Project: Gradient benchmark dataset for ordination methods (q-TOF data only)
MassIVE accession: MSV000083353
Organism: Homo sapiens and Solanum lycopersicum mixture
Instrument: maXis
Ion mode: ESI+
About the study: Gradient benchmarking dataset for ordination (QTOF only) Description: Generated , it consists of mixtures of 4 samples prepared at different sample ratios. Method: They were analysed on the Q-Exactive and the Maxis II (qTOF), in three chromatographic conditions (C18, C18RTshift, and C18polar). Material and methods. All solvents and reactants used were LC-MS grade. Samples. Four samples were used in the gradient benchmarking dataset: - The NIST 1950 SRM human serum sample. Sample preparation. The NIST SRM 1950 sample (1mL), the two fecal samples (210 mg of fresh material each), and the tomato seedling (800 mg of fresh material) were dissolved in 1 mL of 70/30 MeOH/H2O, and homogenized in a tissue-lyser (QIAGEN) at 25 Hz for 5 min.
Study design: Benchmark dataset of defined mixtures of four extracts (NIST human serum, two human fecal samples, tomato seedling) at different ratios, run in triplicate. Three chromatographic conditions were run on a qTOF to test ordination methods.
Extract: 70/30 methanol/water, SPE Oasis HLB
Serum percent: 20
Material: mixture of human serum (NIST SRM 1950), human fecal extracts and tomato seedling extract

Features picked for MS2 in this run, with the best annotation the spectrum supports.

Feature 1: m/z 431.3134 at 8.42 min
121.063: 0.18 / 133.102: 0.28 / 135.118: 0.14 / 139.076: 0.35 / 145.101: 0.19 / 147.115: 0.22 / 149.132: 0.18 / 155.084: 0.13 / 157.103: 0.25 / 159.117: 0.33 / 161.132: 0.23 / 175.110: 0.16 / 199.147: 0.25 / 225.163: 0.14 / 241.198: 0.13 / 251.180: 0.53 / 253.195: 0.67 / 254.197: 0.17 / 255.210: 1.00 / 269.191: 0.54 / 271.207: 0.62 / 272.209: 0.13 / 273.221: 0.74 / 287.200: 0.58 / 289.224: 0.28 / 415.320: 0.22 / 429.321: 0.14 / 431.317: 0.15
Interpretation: The ion is C27H43O4+.
Peaks:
431.317 = C27H43O4+ precursor
287.200 = C19H27O2+
273.221 = C19H29O+
255.210 = C19H27+
253.195 = C19H25+
225.163 = C17H21+
161.132 = C12H17+
159.117 = C12H15+
155.084 = C12H11+
149.132 = C11H17+
147.115 = C11H15+
145.101 = C11H13+
139.076 = C8H11O2+
133.102 = C10H13+

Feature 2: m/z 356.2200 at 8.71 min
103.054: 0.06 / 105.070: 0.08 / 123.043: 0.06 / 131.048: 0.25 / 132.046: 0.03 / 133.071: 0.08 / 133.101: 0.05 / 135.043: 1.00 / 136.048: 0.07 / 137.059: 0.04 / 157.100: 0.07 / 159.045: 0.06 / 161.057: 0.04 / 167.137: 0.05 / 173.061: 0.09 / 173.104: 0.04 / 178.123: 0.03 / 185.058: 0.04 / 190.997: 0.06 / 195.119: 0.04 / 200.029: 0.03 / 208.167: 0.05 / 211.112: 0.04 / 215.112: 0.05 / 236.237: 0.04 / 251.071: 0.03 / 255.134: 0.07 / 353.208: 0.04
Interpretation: The ion is C22H30NO3+. Likely class: Benzodioxoles.
Peaks:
211.112 = C15H15O+
157.100 = C12H13+
137.059 = C8H9O2+
135.043 = C8H7O2+
133.101 = C10H13+
123.043 = C7H7O2+
105.070 = C8H9+
103.054 = C8H7+

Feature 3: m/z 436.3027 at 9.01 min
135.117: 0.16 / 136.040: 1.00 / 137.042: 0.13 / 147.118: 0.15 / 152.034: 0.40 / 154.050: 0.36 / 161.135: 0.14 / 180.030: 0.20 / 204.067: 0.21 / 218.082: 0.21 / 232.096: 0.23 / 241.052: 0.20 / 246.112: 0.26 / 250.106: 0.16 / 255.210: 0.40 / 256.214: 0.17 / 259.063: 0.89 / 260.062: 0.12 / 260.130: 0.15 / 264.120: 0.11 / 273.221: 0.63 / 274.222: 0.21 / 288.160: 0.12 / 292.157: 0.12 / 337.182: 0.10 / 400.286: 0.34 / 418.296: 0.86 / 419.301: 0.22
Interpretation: C25H42NO5+; most likely C25H41NO5 as [M+H]+. No structure assigned. Likely class: Benzene and substituted derivatives.
Chance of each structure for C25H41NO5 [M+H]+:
0.21 CCCCCCC(O)CCCCCCCCCCC(=O)Nc1ccc(O)c(C(=O)O)c1 (in silico)
0.79 other
Peaks:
418.296 = C25H40NO4+ (loss of H2O)
273.221 = C19H29O+
255.210 = C19H27+
250.106 = C13H16NO4+
232.096 = C13H14NO3+
154.050 = C7H8NO3+
152.034 = C7H6NO3+
136.040 = C7H6NO2+
135.117 = C10H15+

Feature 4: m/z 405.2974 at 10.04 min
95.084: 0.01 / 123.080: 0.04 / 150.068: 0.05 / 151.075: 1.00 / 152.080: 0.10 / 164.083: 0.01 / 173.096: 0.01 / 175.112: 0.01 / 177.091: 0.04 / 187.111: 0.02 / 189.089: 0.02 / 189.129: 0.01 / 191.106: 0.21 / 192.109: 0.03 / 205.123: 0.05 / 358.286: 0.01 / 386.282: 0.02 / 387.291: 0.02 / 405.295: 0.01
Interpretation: The ion is C25H41O4+. Likely class: Prenol lipids.
Peaks:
405.295 = C25H41O4+ precursor
205.123 = C13H17O2+
191.106 = C12H15O2+
151.075 = C9H11O2+
123.080 = C8H11O+

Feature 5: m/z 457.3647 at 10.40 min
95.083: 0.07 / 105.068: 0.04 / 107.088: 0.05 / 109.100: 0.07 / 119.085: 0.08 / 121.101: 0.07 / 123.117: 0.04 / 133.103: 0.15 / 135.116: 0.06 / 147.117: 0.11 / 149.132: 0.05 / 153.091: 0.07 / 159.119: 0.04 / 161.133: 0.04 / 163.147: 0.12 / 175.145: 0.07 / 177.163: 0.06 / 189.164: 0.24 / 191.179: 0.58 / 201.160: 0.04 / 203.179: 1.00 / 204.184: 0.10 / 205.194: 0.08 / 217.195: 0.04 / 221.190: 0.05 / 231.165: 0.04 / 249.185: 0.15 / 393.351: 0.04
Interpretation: The ion is C30H49O3+. Likely class: Prenol lipids.
Peaks:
249.185 = C16H25O2+
221.190 = C15H25O+
217.195 = C16H25+
205.194 = C15H25+
203.179 = C15H23+
191.179 = C14H23+
189.164 = C14H21+
177.163 = C13H21+
163.147 = C12H19+
161.133 = C12H17+
153.091 = C9H13O2+
149.132 = C11H17+
147.117 = C11H15+
135.116 = C10H15+
121.101 = C9H13+
119.085 = C9H11+
109.100 = C8H13+

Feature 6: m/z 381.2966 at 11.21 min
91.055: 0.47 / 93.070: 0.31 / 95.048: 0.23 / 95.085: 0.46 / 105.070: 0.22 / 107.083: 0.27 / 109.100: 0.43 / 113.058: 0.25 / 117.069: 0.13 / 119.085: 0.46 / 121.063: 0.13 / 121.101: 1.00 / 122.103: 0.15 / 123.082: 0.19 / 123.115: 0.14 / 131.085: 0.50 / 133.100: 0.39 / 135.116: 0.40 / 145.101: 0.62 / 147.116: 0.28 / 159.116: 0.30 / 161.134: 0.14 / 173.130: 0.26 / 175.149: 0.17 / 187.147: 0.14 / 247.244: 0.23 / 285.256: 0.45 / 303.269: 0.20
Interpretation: The ion is C23H41O4+.
Peaks:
303.269 = C21H35O+ (loss of C2H6O3)
285.256 = C21H33+ (loss of C2H8O4)
187.147 = C14H19+
175.149 = C13H19+
159.116 = C12H15+
147.116 = C11H15+
145.101 = C11H13+
135.116 = C10H15+
133.100 = C10H13+
131.085 = C10H11+
121.101 = C9H13+
119.085 = C9H11+
117.069 = C9H9+
109.100 = C8H13+
105.070 = C8H9+
95.085 = C7H11+
95.048 = C6H7O+
93.070 = C7H9+
91.055 = C7H7+

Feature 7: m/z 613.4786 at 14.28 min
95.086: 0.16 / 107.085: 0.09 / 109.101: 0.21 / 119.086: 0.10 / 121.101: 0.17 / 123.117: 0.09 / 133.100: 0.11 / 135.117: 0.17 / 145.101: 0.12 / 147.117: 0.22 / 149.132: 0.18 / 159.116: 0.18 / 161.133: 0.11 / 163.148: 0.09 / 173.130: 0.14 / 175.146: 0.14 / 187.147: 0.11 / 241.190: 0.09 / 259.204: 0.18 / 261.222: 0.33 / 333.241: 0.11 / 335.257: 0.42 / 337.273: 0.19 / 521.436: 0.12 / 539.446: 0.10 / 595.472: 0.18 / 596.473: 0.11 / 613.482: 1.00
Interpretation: C39H65O5+; most likely C39H64O5 as [M+H]+. No structure assigned. Likely class: Glycerolipids.
Peaks:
613.482 = C39H65O5+ precursor
595.472 = C39H63O4+ (loss of H2O)
539.446 = C36H59O3+ (loss of C3H6O2)
521.436 = C36H57O2+ (loss of C3H8O3)
337.273 = C21H37O3+
335.257 = C21H35O3+
333.241 = C21H33O3+
261.222 = C18H29O+
259.204 = C18H27O+
187.147 = C14H19+
163.148 = C12H19+
161.133 = C12H17+
159.116 = C12H15+
149.132 = C11H17+
145.101 = C11H13+
135.117 = C10H15+
123.117 = C9H15+
121.101 = C9H13+
109.101 = C8H13+
107.085 = C8H11+
95.086 = C7H11+
